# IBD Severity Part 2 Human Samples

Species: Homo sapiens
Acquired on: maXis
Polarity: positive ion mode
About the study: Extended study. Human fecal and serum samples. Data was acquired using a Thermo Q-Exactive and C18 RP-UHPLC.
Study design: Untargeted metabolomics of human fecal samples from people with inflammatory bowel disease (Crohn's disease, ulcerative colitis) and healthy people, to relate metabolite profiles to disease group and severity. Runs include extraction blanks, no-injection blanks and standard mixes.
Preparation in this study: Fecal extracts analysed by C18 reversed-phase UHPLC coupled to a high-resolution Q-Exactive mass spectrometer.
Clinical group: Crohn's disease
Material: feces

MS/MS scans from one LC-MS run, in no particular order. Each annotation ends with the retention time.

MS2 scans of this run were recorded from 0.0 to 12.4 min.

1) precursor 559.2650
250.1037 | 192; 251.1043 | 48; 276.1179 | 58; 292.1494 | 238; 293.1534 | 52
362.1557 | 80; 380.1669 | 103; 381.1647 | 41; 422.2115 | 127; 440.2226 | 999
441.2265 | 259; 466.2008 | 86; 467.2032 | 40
Ion C33H36FN2O5+, likely [M+H]+ of C33H35FN2O5; structure open. Likely class: Pyrroles. Retention 352 s.
Fragment ions: 276.1179: C19H15FN+; 380.1669: C26H21FN2+•; 422.2115: C26H29FNO3+

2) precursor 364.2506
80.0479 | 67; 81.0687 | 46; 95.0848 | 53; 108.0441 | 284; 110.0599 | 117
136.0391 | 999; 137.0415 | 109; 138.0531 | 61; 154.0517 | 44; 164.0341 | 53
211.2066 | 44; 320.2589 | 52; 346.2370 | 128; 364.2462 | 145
The ion is C21H34NO4+. Likely class: Benzene and substituted derivatives. Retention 456 s.
Fragment ions: 81.0687: C6H9+; 95.0848: C7H11+; 108.0441: C6H6NO+; 110.0599: C6H8NO+; 136.0391: C7H6NO2+; 138.0531: C7H8NO2+; 164.0341: C8H6NO3+; 346.2370: C21H32NO3+; 364.2462: C21H34NO4+ (precursor)

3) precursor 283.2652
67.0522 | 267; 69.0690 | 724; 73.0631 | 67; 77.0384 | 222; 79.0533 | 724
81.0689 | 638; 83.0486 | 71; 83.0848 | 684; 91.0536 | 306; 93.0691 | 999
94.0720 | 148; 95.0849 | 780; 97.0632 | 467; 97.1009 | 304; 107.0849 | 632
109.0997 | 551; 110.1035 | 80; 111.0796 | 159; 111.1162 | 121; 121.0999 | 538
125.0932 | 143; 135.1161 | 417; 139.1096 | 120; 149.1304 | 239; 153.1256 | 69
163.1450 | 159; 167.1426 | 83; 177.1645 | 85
[M+H]+ of FA 18:1, C18H34O2. Retention 430 s.
Fragment ions: 69.0690: C5H9+; 77.0384: C6H5+; 79.0533: C6H7+; 81.0689: C6H9+; 83.0486: C5H7O+; 83.0848: C6H11+; 91.0536: C7H7+; 93.0691: C7H9+; 95.0849: C7H11+; 97.0632: C6H9O+; 97.1009: C7H13+; 107.0849: C8H11+; 109.0997: C8H13+; 111.0796: C7H11O+; 111.1162: C8H15+; 121.0999: C9H13+; 135.1161: C10H15+; 153.1256: C10H17O+; 167.1426: C11H19O+

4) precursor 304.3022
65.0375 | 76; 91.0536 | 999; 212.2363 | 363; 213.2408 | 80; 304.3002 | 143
The ion is C21H38N+. Likely class: Benzene and substituted derivatives. Retention 382 s.
Fragment ions: 65.0375: C5H5+; 91.0536: C7H7+; 212.2363: C14H30N+; 304.3002: C21H38N+ (precursor)

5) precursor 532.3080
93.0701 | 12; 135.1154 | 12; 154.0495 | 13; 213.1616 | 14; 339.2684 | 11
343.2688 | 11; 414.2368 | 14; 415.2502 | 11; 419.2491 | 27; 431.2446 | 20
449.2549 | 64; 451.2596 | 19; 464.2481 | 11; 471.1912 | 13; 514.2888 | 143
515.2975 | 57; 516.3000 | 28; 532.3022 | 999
The ion is C31H43NNaO5+. Another ion of the same compound would help confirm this. Retention 426 s.
Fragment ions: 93.0701: C7H9+; 135.1154: C10H15+; 154.0495: C7H8NO3+; 213.1616: C16H21+; 414.2368: C26H33NNaO2+; 431.2446: C28H33NO3+•; 449.2549: C28H35NO4+•; 514.2888: C31H41NNaO4+; 515.2975: C31H42NNaO4+•; 532.3022: C31H43NNaO5+ (precursor)

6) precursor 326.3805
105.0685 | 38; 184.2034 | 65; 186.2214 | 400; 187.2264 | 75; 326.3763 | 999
The ion is C22H48N+. Retention 440 s.
Fragment ions: 186.2214: C12H28N+; 326.3763: C22H48N+ (precursor)

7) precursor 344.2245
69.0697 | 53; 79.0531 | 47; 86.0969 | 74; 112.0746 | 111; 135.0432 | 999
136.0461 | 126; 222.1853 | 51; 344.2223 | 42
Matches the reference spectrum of Piperolein B. Formula C21H29NO3, ion [M+H]+, structure O=C(CCCCCCC=Cc1ccc2c(c1)OCO2)N1CCCCC1. Retention 413 s.
Fragment ions: 79.0531: C6H7+; 112.0746: C6H10NO+ (piece *C(=O)N1CCCCC1); 135.0432: C8H7O2+; 344.2223: C21H30NO3+ (precursor)

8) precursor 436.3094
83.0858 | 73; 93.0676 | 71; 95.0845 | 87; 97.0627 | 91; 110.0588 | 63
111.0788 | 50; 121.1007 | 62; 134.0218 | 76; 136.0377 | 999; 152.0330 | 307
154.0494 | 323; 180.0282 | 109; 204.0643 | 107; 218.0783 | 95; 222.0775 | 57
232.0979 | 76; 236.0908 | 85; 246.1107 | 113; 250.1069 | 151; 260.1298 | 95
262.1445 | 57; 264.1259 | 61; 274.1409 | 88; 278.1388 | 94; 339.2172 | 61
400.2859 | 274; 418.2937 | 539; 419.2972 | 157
Ion C25H42NO5+, likely [M+H]+ of C25H41NO5; structure open. Likely class: Benzene and substituted derivatives. Retention 429 s.
Fragment ions: 83.0858: C6H11+; 95.0845: C7H11+; 110.0588: C6H8NO+; 111.0788: C7H11O+; 121.1007: C9H13+; 136.0377: C7H6NO2+; 152.0330: C7H6NO3+; 154.0494: C7H8NO3+; 180.0282: C8H6NO4+; 204.0643: C11H10NO3+; 236.0908: C12H14NO4+; 250.1069: C13H16NO4+; 418.2937: C25H40NO4+
Possible structures for C25H41NO5 [M+H]+ (probability): CCCCCCC(O)CCCCCCCCCCC(=O)Nc1ccc(O)c(C(=O)O)c1 (in silico): 21%; not listed: 79%

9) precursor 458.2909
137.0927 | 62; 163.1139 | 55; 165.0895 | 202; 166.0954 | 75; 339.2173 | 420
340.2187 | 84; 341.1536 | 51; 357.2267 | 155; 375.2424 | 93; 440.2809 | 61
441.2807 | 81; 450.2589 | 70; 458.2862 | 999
Ion C25H41NNaO5+, likely [M+Na]+ of C25H41NO5; structure open. Likely class: Benzene and substituted derivatives. Another ion of the same compound would help confirm this. Retention 430 s.
Fragment ions: 137.0927: C7H14NaO+; 165.0895: C10H13O2+; 339.2173: C22H29NO2+•; 441.2807: C25H40NNaO4+•; 458.2862: C25H41NNaO5+ (precursor)
